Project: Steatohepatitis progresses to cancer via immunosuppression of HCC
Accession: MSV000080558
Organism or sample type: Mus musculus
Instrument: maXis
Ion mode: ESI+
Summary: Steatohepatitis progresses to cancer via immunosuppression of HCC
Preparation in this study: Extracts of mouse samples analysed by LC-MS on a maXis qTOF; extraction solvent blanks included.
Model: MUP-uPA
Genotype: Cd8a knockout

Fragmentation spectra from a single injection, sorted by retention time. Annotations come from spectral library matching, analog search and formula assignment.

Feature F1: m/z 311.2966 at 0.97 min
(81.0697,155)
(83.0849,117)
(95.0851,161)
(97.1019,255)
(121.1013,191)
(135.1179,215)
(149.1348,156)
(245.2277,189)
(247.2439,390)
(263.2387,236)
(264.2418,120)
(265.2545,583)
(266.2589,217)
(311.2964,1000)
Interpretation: [M+H]+ of C20H38O2. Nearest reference: FA 18:1 ethyl ester; the fit is partial. The chain is known only by its carbons and double bonds. Belongs to fatty acid ester.

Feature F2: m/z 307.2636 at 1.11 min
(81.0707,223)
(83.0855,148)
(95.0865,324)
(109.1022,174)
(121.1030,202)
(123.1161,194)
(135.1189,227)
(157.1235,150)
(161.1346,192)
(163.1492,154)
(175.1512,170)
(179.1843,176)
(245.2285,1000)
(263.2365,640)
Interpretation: The ion is C20H35O2+. Likely class: Fatty Acyls.

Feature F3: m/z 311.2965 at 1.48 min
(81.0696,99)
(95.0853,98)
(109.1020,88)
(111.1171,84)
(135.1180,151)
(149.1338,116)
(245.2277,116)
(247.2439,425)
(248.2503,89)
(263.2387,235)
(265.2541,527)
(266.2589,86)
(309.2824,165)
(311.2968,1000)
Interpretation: The ion is C20H39O2+. Likely class: Fatty Acyls. May be an in-source fragment.

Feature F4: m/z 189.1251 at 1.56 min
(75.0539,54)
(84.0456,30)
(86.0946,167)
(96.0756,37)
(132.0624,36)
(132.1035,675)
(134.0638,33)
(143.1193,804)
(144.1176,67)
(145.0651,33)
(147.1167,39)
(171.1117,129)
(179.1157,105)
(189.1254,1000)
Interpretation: The ion is C8H17N2O3+. Likely class: Carboxylic acids and derivatives. May be an in-source fragment.

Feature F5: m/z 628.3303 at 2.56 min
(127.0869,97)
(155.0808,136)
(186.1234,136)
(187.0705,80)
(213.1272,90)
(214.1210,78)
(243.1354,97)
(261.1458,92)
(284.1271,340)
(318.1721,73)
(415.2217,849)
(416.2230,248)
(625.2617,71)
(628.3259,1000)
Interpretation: C27H46N7O10+; most likely C27H45N7O10 as [M+H]+. No structure assigned.
Possible structures for C27H45N7O10 [M+H]+ (probability): CCC(C)C(NC(=O)C(CCC(=O)O)NC(=O)CNC(=O)C1CCCN1C(=O)C(NC(=O)C(N)CC(N)=O)C(C)C)C(=O)O (in silico), p=0.08; CC(C)CC(NC(=O)C(CCC(=O)O)NC(=O)CNC(=O)C1CCCN1C(=O)C(NC(=O)C(N)CC(N)=O)C(C)C)C(=O)O (in silico), p=0.03; other, p=0.89

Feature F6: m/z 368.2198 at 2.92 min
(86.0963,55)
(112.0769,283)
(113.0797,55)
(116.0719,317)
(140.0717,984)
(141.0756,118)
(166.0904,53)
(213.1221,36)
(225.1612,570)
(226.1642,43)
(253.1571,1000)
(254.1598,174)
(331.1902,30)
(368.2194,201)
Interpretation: C18H30N3O5+; most likely C18H29N3O5 as [M+H]+. No structure assigned. Likely class: Polypeptides.
Possible structures for C18H29N3O5 [M+H]+ (probability): CCC(C)C(NC(=O)C1CCCN1C(C)=O)C(=O)N1CCCC1C(=O)O (in silico), p=0.09; CC(=O)N1CCCC1C(=O)NC(CC(C)C)C(=O)N1CCCC1C(=O)O (in silico), p=0.08; other, p=0.83

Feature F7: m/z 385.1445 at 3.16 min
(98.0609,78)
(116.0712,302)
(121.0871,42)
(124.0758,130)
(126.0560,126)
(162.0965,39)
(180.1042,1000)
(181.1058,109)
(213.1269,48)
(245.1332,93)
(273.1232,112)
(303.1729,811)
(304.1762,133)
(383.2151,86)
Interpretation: Unknown.

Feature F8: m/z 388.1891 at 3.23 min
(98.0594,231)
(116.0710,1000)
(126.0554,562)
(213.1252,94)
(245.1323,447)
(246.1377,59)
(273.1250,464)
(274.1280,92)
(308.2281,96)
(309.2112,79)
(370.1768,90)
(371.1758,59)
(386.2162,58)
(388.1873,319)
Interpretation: C20H26N3O5+; most likely C20H25N3O5 as [M+H]+. No structure assigned. Likely class: Carboxylic acids and derivatives.
Possible structures for C20H25N3O5 [M+H]+ (probability): O=CN1CCCC1C(=O)NC(Cc1ccccc1)C(=O)N1CCCC1C(=O)O (in silico), p=0.20; other, p=0.80

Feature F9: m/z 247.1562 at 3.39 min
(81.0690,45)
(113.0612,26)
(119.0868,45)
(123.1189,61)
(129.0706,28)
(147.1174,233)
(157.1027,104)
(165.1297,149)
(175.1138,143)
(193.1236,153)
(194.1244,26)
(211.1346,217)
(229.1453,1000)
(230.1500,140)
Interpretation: C12H23O5+; most likely C12H22O5 as [M+H]+. No structure assigned.
Possible structures for C12H22O5 [M+H]+ (probability): 3-hydroxydodecanedioic acid, O=C(O)CCCCCCCCC(O)CC(=O)O, p=0.30; 6-hydroxydodecanedioic acid, O=C(O)CCCCCC(O)CCCCC(=O)O, p=0.05; 5-hydroxydodecanedioic acid, O=C(O)CCCCCCC(O)CCCC(=O)O, p=0.05; 4-hydroxydodecanedioic acid, O=C(O)CCCCCCCC(O)CCC(=O)O (in silico), p=0.05; other, p=0.55

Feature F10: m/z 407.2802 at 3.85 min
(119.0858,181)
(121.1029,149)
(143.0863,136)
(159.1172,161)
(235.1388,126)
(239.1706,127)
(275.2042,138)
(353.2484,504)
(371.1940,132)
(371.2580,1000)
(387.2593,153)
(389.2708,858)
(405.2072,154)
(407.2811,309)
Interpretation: The ion is C24H39O5+. Likely class: Steroids and steroid derivatives.

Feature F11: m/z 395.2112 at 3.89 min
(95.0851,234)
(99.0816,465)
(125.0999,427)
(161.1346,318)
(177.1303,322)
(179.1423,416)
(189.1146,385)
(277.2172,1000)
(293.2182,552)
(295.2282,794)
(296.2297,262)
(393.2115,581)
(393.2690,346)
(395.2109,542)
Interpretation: No confident match or formula.

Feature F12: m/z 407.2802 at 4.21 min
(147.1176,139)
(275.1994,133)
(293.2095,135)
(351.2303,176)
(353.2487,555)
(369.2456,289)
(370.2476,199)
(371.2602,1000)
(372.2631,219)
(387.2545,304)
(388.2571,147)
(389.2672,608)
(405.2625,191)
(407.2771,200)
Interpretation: The ion is C24H39O5+. Likely class: Steroids and steroid derivatives.

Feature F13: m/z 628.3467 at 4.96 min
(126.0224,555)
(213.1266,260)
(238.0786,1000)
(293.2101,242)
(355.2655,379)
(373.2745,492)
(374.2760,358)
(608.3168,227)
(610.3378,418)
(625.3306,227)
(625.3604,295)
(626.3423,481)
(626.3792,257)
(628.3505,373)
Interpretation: Not annotated.

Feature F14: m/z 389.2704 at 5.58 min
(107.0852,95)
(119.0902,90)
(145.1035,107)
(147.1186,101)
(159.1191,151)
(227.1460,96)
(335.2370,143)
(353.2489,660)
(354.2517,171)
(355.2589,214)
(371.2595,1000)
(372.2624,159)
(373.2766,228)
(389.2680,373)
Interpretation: The ion is C24H37O4+. Likely class: Steroids and steroid derivatives.

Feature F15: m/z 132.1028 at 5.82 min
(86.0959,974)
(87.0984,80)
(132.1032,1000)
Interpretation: C6H14NO2+; most likely C6H13NO2 as [M+H]+. No structure assigned. Likely class: Carboxylic acids and derivatives.
Possible structures for C6H13NO2 [M+H]+ (probability): Leucine, CC(C)CC(N)C(=O)O, p=0.25; Isoleucine, CCC(C)C(N)C(=O)O, p=0.08; other, p=0.67

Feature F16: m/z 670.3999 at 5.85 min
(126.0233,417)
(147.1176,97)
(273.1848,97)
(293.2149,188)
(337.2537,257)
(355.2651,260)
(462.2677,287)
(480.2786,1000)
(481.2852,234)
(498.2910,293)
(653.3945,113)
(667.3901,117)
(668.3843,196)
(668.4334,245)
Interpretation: Not annotated.

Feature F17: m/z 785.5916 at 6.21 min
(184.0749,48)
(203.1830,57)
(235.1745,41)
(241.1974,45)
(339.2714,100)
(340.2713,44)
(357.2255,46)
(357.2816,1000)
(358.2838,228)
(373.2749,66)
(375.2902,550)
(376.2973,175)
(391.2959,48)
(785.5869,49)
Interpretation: The ion is C48H81O8+. Likely class: Steroids and steroid derivatives.

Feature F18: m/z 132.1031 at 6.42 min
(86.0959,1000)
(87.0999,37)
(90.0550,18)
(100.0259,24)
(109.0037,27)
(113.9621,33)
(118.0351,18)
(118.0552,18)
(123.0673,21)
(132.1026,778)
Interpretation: C6H14NO2+; most likely C6H13NO2 as [M+H]+. No structure assigned. Likely class: Carboxylic acids and derivatives.
Possible structures for C6H13NO2 [M+H]+ (probability): 2-(propylamino)propanoic acid, CCCNC(C)C(=O)O, p=0.07; Leucine, CC(C)CC(N)C(=O)O, p=0.07; other, p=0.86

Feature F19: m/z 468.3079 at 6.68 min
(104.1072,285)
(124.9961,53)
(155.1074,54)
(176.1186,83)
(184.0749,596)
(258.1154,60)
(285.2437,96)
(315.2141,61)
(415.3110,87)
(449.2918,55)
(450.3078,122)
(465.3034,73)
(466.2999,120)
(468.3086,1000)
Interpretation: lysophosphatidylcholine; LPC 14:0; C22H46NO7P; [M+H]+. The spectrum gives chain length, not branching or attachment site.

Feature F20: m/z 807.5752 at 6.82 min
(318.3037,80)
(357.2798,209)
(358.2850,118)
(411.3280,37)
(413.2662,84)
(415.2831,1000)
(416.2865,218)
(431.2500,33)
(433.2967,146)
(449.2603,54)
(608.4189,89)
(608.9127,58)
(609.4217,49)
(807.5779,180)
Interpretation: The ion is C48H80NaO8+. Likely class: Steroids and steroid derivatives.

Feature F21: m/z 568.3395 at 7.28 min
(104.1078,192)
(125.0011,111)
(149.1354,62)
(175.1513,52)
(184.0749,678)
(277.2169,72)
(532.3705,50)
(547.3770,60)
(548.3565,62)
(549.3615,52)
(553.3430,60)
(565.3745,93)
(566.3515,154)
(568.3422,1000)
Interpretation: Level 3: LPC 22:6 | C30H50NO7P | [M+H]+. Double-bond position and branching are not determined.

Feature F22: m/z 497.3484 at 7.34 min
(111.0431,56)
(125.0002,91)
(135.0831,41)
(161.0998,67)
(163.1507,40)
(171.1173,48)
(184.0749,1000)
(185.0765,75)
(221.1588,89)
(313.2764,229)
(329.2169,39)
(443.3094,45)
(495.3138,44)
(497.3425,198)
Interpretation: Unassigned.

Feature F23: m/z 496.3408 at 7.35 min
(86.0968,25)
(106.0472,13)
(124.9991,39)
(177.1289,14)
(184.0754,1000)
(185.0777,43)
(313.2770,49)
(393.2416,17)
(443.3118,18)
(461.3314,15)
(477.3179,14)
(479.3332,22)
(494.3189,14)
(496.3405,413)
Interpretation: The ion is C24H51NO7P+. Likely class: Glycerophospholipids.

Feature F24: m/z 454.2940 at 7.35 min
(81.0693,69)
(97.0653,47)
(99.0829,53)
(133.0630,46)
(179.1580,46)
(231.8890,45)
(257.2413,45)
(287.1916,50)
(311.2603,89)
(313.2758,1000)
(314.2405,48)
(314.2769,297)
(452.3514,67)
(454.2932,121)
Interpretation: lysophosphatidylethanolamine; LPE 16:0; C21H44NO7P; [M+H]+.

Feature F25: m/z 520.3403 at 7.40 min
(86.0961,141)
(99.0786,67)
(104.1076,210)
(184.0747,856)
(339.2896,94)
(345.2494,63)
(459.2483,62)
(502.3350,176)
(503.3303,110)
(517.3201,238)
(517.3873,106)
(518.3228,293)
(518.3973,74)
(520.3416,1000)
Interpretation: [M+H]+ of LPC 18:2, C26H50NO7P (rule-based lipid annotation).

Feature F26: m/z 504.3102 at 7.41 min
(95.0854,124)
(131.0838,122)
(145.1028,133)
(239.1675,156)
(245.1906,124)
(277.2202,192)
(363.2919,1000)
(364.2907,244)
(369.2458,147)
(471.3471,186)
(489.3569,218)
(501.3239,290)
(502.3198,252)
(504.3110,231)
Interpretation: lysophosphatidylethanolamine; LPE 20:3; C25H46NO7P; [M+H]+. The chain is known only by its carbons and double bonds.

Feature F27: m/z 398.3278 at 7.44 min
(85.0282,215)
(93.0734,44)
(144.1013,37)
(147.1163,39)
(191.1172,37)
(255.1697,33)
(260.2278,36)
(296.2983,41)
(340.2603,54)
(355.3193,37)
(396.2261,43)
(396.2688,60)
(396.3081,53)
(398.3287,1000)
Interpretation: Fragments are those of a acylcarnitine. Mass fits CAR 16:1, C23H43NO4, as [M+H]+. Double-bond position and branching are not determined.

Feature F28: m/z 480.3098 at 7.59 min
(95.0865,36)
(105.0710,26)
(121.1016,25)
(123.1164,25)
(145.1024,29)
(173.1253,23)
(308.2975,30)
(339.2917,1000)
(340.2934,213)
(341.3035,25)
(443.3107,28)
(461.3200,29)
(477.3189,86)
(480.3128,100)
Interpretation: Level 3: LPE 18:1 | C23H46NO7P | [M+H]+.

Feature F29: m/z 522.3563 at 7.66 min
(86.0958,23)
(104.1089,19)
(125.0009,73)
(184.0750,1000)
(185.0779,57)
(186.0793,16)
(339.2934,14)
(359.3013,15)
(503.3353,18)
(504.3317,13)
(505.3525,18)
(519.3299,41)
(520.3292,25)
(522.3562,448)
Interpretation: The ion is C26H53NO7P+. Likely class: Glycerophospholipids.

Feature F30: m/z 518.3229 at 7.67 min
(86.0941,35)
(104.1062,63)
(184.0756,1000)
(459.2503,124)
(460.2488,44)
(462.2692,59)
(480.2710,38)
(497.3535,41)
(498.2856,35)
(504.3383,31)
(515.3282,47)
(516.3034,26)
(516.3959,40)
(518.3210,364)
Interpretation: The ion is C24H50NNaO7P+. Likely class: Glycerophospholipids.

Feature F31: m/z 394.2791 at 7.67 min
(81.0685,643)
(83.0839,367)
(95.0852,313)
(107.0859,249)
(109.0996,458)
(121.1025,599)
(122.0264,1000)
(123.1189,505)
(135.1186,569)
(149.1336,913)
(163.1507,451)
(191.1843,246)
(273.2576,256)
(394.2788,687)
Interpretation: C23H40NO2S+; most likely C23H39NO2S as [M+H]+. No structure assigned. Likely class: Prenol lipids.
Possible structures for C23H39NO2S [M+H]+ (probability): S-geranylgeranyl-cysteine, CC(C)=CCCC(C)=CCCC(C)=CCCC(C)=CCSCC(N)C(=O)O, p=0.45; CC(C)=CCCC(C)=CCC(C=C(C)CCC=C(C)C)SCC(N)C(=O)O, p=0.06; CC(C)=CCCC(C)=CCCC(C)=CCCC(C)=CCNC(CS)C(=O)O, p=0.06; other, p=0.43

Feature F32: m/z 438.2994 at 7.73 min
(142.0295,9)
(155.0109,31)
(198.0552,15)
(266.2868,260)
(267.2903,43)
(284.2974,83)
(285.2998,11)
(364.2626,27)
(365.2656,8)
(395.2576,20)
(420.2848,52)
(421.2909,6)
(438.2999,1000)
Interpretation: Tentative: LPE O-16:1 (C21H44NO6P, [M+H]+). (ether lysophosphatidylethanolamine)

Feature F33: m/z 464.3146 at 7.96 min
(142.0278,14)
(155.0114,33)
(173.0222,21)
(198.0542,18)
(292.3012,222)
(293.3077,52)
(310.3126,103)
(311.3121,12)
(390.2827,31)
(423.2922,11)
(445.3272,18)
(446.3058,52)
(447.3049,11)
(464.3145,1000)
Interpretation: C23H47NO6P+; most likely C23H46NO6P as [M+H]+. No structure assigned. Likely class: Glycerophospholipids.
Possible structures for C23H46NO6P [M+H]+ (probability): CCCCCC=CCC=CCCCCCCCCNCCOP(=O)(O)OCC(O)CO (in silico), p=0.14; other, p=0.86
